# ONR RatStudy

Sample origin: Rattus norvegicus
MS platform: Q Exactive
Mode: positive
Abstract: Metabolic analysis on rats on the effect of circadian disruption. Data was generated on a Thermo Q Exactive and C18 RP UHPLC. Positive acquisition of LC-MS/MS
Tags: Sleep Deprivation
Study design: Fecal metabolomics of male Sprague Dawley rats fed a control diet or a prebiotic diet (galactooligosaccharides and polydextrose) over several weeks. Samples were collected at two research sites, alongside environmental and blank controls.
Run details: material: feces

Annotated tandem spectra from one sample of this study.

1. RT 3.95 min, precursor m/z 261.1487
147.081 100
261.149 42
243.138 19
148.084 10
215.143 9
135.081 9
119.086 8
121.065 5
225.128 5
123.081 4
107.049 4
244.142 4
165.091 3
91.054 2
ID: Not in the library, but it fragments like 5-Methylmellein (Cc1ccc(O)c2c1CC(C)OC2=O) offset by +68.0626 = +C5H8. (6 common, 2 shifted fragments) Likely C16H20O3, observed as [M+H]+. The link is tentative.
Fragment ions: m/z 91.054 C7H7+; m/z 107.049 C7H7O+; m/z 119.086 C9H11+; m/z 123.081 C8H11O+; m/z 147.081 C10H11O+; m/z 165.091 C10H13O2+ (loss of C6H8O); m/z 215.143 C15H19O+ (loss of CH2O2); m/z 243.138 C16H19O2+ (loss of H2O); m/z 261.149 precursor

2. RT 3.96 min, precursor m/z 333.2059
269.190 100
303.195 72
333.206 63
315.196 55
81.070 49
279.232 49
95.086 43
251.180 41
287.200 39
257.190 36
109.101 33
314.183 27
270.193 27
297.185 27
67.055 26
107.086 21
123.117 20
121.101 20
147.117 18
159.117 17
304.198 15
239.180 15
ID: Ion formula C20H29O4+; adduct and structure open. (p = 1.00).
Fragment ions: m/z 67.055 C5H7+; m/z 81.070 C6H9+; m/z 95.086 C7H11+; m/z 107.086 C8H11+; m/z 109.101 C8H13+; m/z 121.101 C9H13+; m/z 123.117 C9H15+; m/z 147.117 C11H15+; m/z 159.117 C12H15+; m/z 239.180 C18H23+ (loss of C2H6O4); m/z 251.180 C19H23+ (loss of CH6O4); m/z 257.190 C18H25O+ (loss of C2H4O3); m/z 269.190 C19H25O+ (loss of CH2O2 + H2O); m/z 287.200 C19H27O2+ (loss of CH2O2); m/z 297.185 C20H25O2+ (loss of 2 H2O); m/z 303.195 C19H27O3+ (loss of CH2O); m/z 315.196 C20H27O3+ (loss of H2O); m/z 333.206 precursor

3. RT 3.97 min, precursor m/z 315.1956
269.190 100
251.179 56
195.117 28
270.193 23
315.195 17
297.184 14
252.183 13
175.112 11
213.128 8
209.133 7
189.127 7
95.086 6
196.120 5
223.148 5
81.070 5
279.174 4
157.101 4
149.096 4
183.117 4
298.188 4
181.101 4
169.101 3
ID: Ion formula C20H27O3+; adduct and structure open. Class: Prenol lipids. (p = 1.00).
Fragment ions: m/z 81.070 C6H9+; m/z 95.086 C7H11+; m/z 157.101 C12H13+; m/z 175.112 C12H15O+; m/z 189.127 C13H17O+; m/z 195.117 C15H15+; m/z 209.133 C16H17+; m/z 213.128 C15H17O+; m/z 223.148 C17H19+ (loss of C3H8O3); m/z 251.179 C19H23+ (loss of CH2O2 + H2O); m/z 269.190 C19H25O+ (loss of CH2O2); m/z 279.174 C20H23O+ (loss of 2 H2O); m/z 297.184 C20H25O2+ (loss of H2O); m/z 315.195 precursor
